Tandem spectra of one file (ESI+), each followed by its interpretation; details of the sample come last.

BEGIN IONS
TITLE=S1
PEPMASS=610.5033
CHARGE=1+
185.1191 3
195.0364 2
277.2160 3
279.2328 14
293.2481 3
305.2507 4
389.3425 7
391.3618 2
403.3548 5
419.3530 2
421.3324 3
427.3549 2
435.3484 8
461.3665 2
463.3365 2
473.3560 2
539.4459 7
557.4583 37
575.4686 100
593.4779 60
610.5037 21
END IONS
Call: Likely formula C36H64O6 ([M+NH4]+, ion C36H68NO6+). RT 2.0 min.
Peak assignments: 610.5037: C36H68NO6+ (precursor); 593.4779: C36H65O6+ (NH3 lost); 575.4686: C36H63O5+ (H2O + NH3 lost); 557.4583: C36H61O4+ (2 H2O + NH3 lost); 539.4459: C36H59O3+ (H9NO3 lost); 435.3484: C27H47O4+ (C9H21NO2 lost); 389.3425: C26H45O2+; 279.2328: C18H31O2+

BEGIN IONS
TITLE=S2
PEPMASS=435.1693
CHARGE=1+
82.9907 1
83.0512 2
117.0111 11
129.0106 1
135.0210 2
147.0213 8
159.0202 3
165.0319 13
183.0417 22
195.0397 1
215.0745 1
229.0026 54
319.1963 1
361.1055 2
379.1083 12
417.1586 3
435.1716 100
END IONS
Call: Likely formula C19H32O7P2 ([M+H]+, ion C19H33O7P2+). RT 2.0 min.
Peak assignments: 435.1716: C19H33O7P2+ (precursor); 417.1586: C19H31O6P2+ (H2O lost); 379.1083: C15H25O7P2+ (C4H8 lost); 229.0026: C5H11O6P2+; 165.0319: C5H10O4P+; 159.0202: C6H8O3P+; 147.0213: C5H8O3P+; 135.0210: C4H8O3P+
Candidates for C19H32O7P2 [M+H]+, with the chance of each: CC(C)(C)c1ccc(OP2OCC(CO)(COP(O)O)CO2)c(C(C)(C)C)c1 (in silico) 0.20; none of these 0.80

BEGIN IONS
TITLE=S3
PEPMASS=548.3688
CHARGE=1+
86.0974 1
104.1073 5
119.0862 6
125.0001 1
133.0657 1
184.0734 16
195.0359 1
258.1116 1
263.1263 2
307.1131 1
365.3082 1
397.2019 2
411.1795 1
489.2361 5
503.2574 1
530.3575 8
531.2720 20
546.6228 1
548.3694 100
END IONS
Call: lysophosphatidylcholine; LPC 20:2; C28H54NO7P; [M+H]+. RT 2.1 min.
Peak assignments: 548.3694: C28H55NO7P+ (precursor); 184.0734: C5H15NO4P+; 133.0657: C9H9O+; 125.0001: C2H6O4P+; 119.0862: C9H11+; 104.1073: C5H14NO+; 86.0974: C5H12N+

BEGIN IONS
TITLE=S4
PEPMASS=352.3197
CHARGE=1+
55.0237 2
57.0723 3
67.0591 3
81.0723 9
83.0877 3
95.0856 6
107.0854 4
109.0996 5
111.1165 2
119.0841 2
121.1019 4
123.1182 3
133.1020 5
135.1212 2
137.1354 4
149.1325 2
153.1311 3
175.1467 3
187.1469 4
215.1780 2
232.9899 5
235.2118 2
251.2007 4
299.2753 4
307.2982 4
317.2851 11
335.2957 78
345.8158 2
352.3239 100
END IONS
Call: Composition C22H42NO2+; not identified further. RT 2.2 min.
Peak assignments: 352.3239: C22H42NO2+ (precursor); 335.2957: C22H39O2+ (NH3 lost); 317.2851: C22H37O+ (H2O + NH3 lost); 307.2982: C21H39O+ (CH3NO lost); 299.2753: C22H35+ (2 H2O + NH3 lost); 251.2007: C16H27O2+ (C6H15N lost); 133.1020: C10H13+; 121.1019: C9H13+; 107.0854: C8H11+; 95.0856: C7H11+

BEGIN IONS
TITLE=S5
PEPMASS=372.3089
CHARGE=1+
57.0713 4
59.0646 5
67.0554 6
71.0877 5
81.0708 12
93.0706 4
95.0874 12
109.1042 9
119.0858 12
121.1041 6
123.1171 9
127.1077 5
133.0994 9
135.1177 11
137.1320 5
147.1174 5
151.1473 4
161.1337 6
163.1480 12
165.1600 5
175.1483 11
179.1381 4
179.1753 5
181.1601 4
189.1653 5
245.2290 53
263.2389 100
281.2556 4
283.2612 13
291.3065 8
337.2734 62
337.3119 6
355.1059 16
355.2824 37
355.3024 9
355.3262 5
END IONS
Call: [M+NH4]+ of MG 18:2, C21H38O4. RT 2.4 min.
Peak assignments: 337.2734: C21H37O3+ (H2O + NH3 lost); 263.2389: C18H31O+ (C3H11NO3 lost); 189.1653: C14H21+ (C7H21NO4 lost); 181.1601: C12H21O+ (C9H21NO3 lost); 175.1483: C13H19+ (C8H23NO4 lost); 163.1480: C12H19+; 161.1337: C12H17+; 147.1174: C11H15+; 137.1320: C10H17+; 135.1177: C10H15+; 123.1171: C9H15+; 119.0858: C9H11+; 81.0708: C6H9+; 67.0554: C5H7+

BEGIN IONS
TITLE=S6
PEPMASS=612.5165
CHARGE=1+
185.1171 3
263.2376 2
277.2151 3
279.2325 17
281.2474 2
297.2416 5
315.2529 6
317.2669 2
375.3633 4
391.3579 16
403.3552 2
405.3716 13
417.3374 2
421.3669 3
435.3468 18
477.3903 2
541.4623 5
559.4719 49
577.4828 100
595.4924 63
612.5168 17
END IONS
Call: Likely formula C36H66O6 ([M+NH4]+, ion C36H70NO6+). RT 2.4 min.
Peak assignments: 612.5168: C36H70NO6+ (precursor); 595.4924: C36H67O6+ (NH3 lost); 577.4828: C36H65O5+ (H2O + NH3 lost); 559.4719: C36H63O4+ (2 H2O + NH3 lost); 541.4623: C36H61O3+ (H9NO3 lost); 405.3716: C27H49O2+; 391.3579: C26H47O2+; 375.3633: C26H47O+; 315.2529: C18H35O4+; 297.2416: C18H33O3+; 279.2325: C18H31O2+

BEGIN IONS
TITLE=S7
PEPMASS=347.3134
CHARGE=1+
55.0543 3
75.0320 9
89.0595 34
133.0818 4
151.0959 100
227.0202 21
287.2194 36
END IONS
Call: Likely formula C20H42O4 ([M+H]+, ion C20H43O4+). Class: Organooxygen compounds. RT 2.8 min.
Peak assignments: 151.0959: C6H15O4+ (C14H28 lost)
Candidates for C20H42O4 [M+H]+, with the chance of each: 2-[2-(2-tetradecoxyethoxy)ethoxy]ethanol, CCCCCCCCCCCCCCOCCOCCOCCO 0.45; 2-[2-(2-tetradecan-2-yloxyethoxy)ethoxy]ethanol, CCCCCCCCCCCCC(C)OCCOCCOCCO 0.07; none of these 0.48

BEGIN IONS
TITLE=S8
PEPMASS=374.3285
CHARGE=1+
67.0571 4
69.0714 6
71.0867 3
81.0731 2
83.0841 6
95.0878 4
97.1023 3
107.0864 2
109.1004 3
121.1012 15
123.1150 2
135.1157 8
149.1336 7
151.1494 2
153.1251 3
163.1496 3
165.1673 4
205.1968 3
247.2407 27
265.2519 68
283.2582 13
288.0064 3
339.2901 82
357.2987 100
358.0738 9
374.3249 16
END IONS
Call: [M+NH4]+ of MG 18:1, C21H40O4. RT 3.0 min.
Peak assignments: 374.3249: C21H44NO4+ (precursor); 357.2987: C21H41O4+ (NH3 lost); 339.2901: C21H39O3+ (H2O + NH3 lost); 265.2519: C18H33O+ (C3H11NO3 lost); 149.1336: C11H17+; 121.1012: C9H13+

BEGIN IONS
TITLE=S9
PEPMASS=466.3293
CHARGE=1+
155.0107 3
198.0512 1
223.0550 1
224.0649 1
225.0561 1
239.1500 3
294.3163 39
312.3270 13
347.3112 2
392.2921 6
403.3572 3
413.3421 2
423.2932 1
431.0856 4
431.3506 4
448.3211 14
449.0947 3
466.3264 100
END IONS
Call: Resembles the [M+H]+ spectrum of LPE O-16:1 (m/z 438.2979); the precursor differs by +C2H4. (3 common, 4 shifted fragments) Likely C23H48NO6P, observed as [M+H]+. Suggests C2H4 more (chain two carbons longer, or two methyls). The scaffold is a hypothesis. RT 3.0 min.
Peak assignments: 466.3264: C23H49NO6P+ (precursor); 448.3211: C23H47NO5P+ (H2O lost); 392.2921: C20H43NO4P+ (C3H6O2 lost); 312.3270: C20H42NO+ (C3H7O5P lost); 294.3163: C20H40N+ (C3H9O6P lost); 155.0107: C3H8O5P+

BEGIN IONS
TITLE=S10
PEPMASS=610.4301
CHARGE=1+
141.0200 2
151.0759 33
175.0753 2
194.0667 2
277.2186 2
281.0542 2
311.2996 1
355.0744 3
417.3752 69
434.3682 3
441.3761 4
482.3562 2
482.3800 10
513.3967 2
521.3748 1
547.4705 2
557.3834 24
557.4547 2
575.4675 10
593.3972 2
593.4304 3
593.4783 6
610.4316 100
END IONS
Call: Likely formula C34H56O8 ([M+NH4]+, ion C34H60NO8+). Class: Prenol lipids. RT 3.1 min.
Peak assignments: 610.4316: C34H60NO8+ (precursor); 557.3834: C34H53O6+ (2 H2O + NH3 lost); 441.3761: C30H49O2+ (C4H11NO6 lost); 417.3752: C28H49O2+ (C6H11NO6 lost); 151.0759: C9H11O2+
Candidates for C34H56O8 [M+NH4]+, with the chance of each: Cc1c(OC2OC(C(=O)O)C(O)C(O)C2O)cc2c(c1C)OC(C)(CCCC(C)CCCC(C)CCCC(C)C)CC2 (in silico) 0.19; none of these 0.81

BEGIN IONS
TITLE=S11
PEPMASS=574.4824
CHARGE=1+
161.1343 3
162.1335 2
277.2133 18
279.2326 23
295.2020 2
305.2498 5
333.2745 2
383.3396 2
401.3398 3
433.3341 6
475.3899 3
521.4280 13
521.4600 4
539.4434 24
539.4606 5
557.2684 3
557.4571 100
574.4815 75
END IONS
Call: Composition C36H64NO4+; not identified further. RT 3.9 min.
Peak assignments: 574.4815: C36H64NO4+ (precursor); 557.4571: C36H61O4+ (NH3 lost); 539.4434: C36H59O3+ (H2O + NH3 lost); 433.3341: C27H45O4+ (C9H19N lost); 305.2498: C20H33O2+; 279.2326: C18H31O2+

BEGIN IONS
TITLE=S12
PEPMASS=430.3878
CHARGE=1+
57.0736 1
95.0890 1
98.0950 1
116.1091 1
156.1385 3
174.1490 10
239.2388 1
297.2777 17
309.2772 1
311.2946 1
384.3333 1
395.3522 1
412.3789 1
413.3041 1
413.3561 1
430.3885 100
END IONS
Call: Likely formula C25H51NO4 ([M+H]+, ion C25H52NO4+). RT 4.2 min.
Peak assignments: 430.3885: C25H52NO4+ (precursor); 412.3789: C25H50NO3+ (H2O lost); 395.3522: C25H47O3+ (H2O + NH3 lost); 297.2777: C19H37O2+ (C6H15NO2 lost); 174.1490: C9H20NO2+; 156.1385: C9H18NO+
Candidates for C25H51NO4 [M+H]+, with the chance of each: CCCCCCCCCCCCCCCC(=O)OC(C)CN(CC(C)O)CC(C)O (in silico) 0.17; none of these 0.83

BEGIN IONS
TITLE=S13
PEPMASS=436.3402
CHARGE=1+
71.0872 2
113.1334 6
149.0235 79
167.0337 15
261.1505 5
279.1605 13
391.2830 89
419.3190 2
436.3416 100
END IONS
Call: Likely formula C26H42O4 ([M+NH4]+, ion C26H46NO4+). Class: Benzene and substituted derivatives. RT 4.2 min.
Peak assignments: 436.3416: C26H46NO4+ (precursor); 391.2830: C24H39O4+ (C2H7N lost); 279.1605: C16H23O4+ (C10H23N lost); 167.0337: C8H7O4+; 149.0235: C8H5O3+; 113.1334: C8H17+

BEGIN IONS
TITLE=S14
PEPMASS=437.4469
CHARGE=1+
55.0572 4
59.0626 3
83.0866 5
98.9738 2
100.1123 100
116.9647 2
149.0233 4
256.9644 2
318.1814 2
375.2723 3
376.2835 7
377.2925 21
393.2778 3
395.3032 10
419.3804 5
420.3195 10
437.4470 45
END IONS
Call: Likely formula C28H56N2O ([M+H]+, ion C28H57N2O+). RT 4.6 min.
Peak assignments: 437.4470: C28H57N2O+ (precursor); 100.1123: C6H14N+; 83.0866: C6H11+

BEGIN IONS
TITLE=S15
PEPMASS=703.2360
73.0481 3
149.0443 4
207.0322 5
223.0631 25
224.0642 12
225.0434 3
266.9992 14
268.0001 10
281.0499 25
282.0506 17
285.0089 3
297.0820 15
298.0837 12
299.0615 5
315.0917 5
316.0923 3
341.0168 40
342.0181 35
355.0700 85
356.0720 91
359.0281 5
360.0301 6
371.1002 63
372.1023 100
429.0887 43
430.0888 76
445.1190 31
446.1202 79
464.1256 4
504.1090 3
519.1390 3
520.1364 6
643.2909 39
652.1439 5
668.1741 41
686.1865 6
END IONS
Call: No annotation. RT 4.8 min.

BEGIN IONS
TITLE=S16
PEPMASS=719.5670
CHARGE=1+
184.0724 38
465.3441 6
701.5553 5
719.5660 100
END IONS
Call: Likely formula C39H79N2O7P ([M+H]+, ion C39H80N2O7P+). RT 4.9 min.
Peak assignments: 719.5660: C39H80N2O7P+ (precursor); 465.3441: C23H50N2O5P+; 184.0724: C9H12O4+•

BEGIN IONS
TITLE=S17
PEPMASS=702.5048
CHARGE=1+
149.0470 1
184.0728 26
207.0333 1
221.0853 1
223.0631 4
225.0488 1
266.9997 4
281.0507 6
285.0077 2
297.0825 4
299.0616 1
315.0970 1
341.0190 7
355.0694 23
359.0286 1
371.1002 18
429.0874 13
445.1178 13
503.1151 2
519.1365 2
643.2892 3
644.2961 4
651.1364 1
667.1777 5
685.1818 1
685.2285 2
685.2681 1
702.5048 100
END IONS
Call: Fragments are those of a phosphatidylcholine. Mass fits PC 30:2, C38H72NO8P, as [M+H]+. RT 5.1 min.
Peak assignments: 702.5048: C38H73NO8P+ (precursor); 223.0631: C14H9NO2+•; 184.0728: C5H15NO4P+

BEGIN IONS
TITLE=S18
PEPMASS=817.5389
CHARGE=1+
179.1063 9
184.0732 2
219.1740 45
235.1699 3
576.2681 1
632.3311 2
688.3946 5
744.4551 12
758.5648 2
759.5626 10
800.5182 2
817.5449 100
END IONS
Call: Composition C48H73N4O7+; not identified further. RT 5.9 min.
Peak assignments: 817.5449: C48H73N4O7+ (precursor); 800.5182: C48H70N3O7+ (NH3 lost); 744.4551: C44H62N3O7+ (C4H11N lost); 688.3946: C40H54N3O7+ (C8H19N lost); 632.3311: C36H46N3O7+ (C12H27N lost); 235.1699: C15H23O2+; 219.1740: C15H23O+; 179.1063: C11H15O2+
Candidates for C48H69N3O7 [M+NH4]+, with the chance of each: CC(C)(C)c1cc(Cn2c(=O)n(Cc3cc(C(C)(C)C)c(O)c(C(C)(C)C)c3)c(=O)n(Cc3cc(C(C)(C)C)c(O)c(C(C)(C)CO)c3)c2=O)cc(C(C)(C)C)c1O (in silico) 0.08; CC(C)(C)c1cc(Cn2c(=O)n(Cc3cc(C(C)(C)C)c(O)c(C(C)(C)C)c3)c(=O)n(Cc3cc(C(C)(C)C)c(O)c(C(C)(C)C)c3O)c2=O)cc(C(C)(C)C)c1O (in silico) 0.06; none of these 0.86

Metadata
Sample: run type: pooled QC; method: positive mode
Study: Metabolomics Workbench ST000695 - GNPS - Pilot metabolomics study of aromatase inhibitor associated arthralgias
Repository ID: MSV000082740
